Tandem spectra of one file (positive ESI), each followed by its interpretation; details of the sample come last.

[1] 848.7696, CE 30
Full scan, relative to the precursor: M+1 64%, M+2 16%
95.0853; 341 [C7H11+] | 97.1010; 159 [C7H13+] | 109.1009; 224 [C8H13+] | 111.1165; 116 [C8H15+] | 121.1010; 102 [C9H13+] | 123.1167; 137 [C9H15+] | 135.1167; 97 [C10H15+] | 137.1322; 77 [C10H17+] | 265.2523; 113 [C18H33O+] | 549.4876; 999 [C35H65O4+] | 550.4916; 88 | 551.5034; 380 [C35H67O4+] | 561.4877; 436 [C36H65O4+] | 563.5029; 424 [C36H67O4+] | 575.5037; 81 [C37H67O4+] | 577.5202; 109 | 589.5187; 772 [C38H69O4+] | 603.5349; 300 [C39H71O4+]
Call: Level 3: TG 50:2 | C53H98O6 | [M+NH4]+. tR 20.9 min.

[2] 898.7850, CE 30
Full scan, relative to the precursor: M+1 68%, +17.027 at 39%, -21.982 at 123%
95.0853; 528 [C7H11+] | 97.1009; 181 [C7H13+] | 107.0852; 255 [C8H11+] | 109.1009; 304 [C8H13+] | 121.1009; 432 [C9H13+] | 123.1167; 161 [C9H15+] | 135.1165; 322 [C10H15+] | 149.1322; 202 [C11H17+] | 163.1478; 295 [C12H19+] | 243.2107; 198 [C18H27+] | 325.2737; 262 [C20H37O3+] | 353.3054; 212 [C22H41O3+] | 575.5030; 314 [C37H67O4+] | 577.5196; 218 [C37H69O4+] | 579.5338; 196 [C37H71O4+] | 585.4872; 666 [C38H65O4+] | 603.5342; 988 [C39H71O4+] | 613.5185; 999 [C40H69O4+]
Call: Ion C57H104NO6+, likely [M+NH4]+ of C57H100O6; structure open. Class: Glycerolipids. tR 20.9 min.

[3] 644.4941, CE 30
70.0672; 258 | 88.1122; 354 | 89.0597; 999 [C4H9O2+] | 133.0858; 951 [C6H13O3+] | 177.1124; 275 [C8H17O4+] | 331.3590; 245
Call: The ion is C32H70NO11+. Class: Organooxygen compounds. tR 20.9 min.

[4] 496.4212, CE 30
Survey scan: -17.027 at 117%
89.0596; 999 | 133.0859; 878 | 283.1755; 536 [C12H27O7+] | 379.0664; 186
Call: Ion C26H58NO7+, likely [M+NH4]+ of C26H54O7; structure open. Class: Organooxygen compounds. tR 20.9 min.
Chance of each structure for C26H54O7 [M+NH4]+: 30% 3,6,9,12,15,18-Hexaoxadotriacontan-1-ol, CCCCCCCCCCCCCCOCCOCCOCCOCCOCCOCCO; 7% CCCCCCCCCCCCC(C)OCCOCCOCCOCCOCCOCCO (in silico); 63% something else

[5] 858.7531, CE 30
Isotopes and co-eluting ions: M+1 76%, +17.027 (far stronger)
123.1170; 297 [C9H15+] | 135.1168; 212 [C10H15+] | 144.8755; 153 | 250.2532; 999 [C17H32N+] | 573.4876; 658 [C37H65O4+] | 575.5031; 408 [C37H67O4+]
Call: The ion is C54H100NO6+. Class: Glycerolipids. tR 20.9 min.

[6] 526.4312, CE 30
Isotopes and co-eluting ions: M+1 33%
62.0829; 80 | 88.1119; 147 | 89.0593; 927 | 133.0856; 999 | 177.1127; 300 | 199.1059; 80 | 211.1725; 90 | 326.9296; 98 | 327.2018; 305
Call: Ion C27H60NO8+, likely [M+NH4]+ of C27H56O8; structure open. Class: Organooxygen compounds. tR 20.9 min.
Chance of each structure for C27H56O8 [M+NH4]+: 19% CCCCCCCCCCCCCOCCOCCOCCOCCOCCOCCOCCO; 10% CCCCCCCCCCCC(C)OCCOCCOCCOCCOCCOCCOCCO (in silico); 71% something else

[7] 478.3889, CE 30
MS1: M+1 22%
88.1119; 999 [C5H14N+]
Call: The ion is C29H52NO4+. Class: Steroids and steroid derivatives. tR 20.9 min.

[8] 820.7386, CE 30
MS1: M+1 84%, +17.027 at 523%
95.0856; 159 [C7H11+] | 97.1012; 118 [C7H13+] | 102.1278; 109 | 109.1013; 107 [C8H13+] | 111.1167; 66 [C8H15+] | 121.1017; 137 [C9H13+] | 123.1167; 125 [C9H15+] | 135.1175; 115 [C10H15+] | 149.1329; 59 [C11H17+] | 151.1476; 54 [C11H19+] | 211.2057; 57 [C14H27O+] | 251.2375; 78 | 535.4721; 999 [C34H63O4+] | 547.4747; 111 | 561.4865; 84 [C36H65O4+] | 563.5033; 111 [C36H67O4+] | 575.5042; 422 | 591.5343; 97 [C38H71O4+]
Call: The ion is C51H98NO6+. Class: Glycerolipids. tR 20.9 min.

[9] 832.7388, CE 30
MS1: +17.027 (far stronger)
95.0852; 553 [C7H11+] | 547.4740; 999 | 561.4909; 331 | 575.5043; 762 | 589.5125; 309
Call: triacylglycerol; TG 49:3; C52H94O6; [M+NH4]+. Sum composition; the individual chains are not resolved. tR 20.9 min.

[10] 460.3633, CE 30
88.1118; 975 | 102.0718; 381 | 102.1275; 999 | 119.0850; 859 [C9H11+] | 159.0652; 686 [C7H11O4+] | 383.3153; 474 [C23H43O4+ (loss of C2H7NO2)]
Call: The ion is C25H50NO6+. tR 20.9 min.

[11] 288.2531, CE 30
88.0756; 491 [C4H10NO+] | 106.0861; 999 [C4H12NO2+] | 181.1932; 120 | 227.2006; 190 [C14H27O2+ (loss of C2H7NO)] | 288.2534; 270 [C16H34NO3+ precursor]
Call: [M+H]+ of C16H33NO3: Lauryl diethanolamide, CCCCCCCCCCCC(=O)N(CCO)CCO, or an isomer much like it. Class: Fatty Acyls. tR 20.9 min.
Chance of each structure for C16H33NO3 [M+H]+: 16% Lauryl diethanolamide, CCCCCCCCCCCC(=O)N(CCO)CCO; 84% something else

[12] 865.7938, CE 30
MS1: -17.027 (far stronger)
95.0853; 999 [C7H11+] | 100.0993; 434 | 109.1011; 524 [C8H13+] | 575.5047; 888 | 597.4818; 788 [C34H65N2O6+]
Call: The ion is C53H105N2O6+. Another ion of the same compound would help confirm this. tR 20.9 min.

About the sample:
Organism or sample type: Caenorhabditis elegans
Instrument: Thermo Orbitrap ID-X Tribrid
Run details: medium: NGM plates with OP50, 51 mM NaCl; material: whole worms (day 1 adults); method: positive mode lipidomics, C18; genotype: wild type; time: day 1 adult; chromatography: Reversed phase; Thermo Accucore Vanquish C18+ UHPLC (100 x 2.1mm, 1.5um)
Project: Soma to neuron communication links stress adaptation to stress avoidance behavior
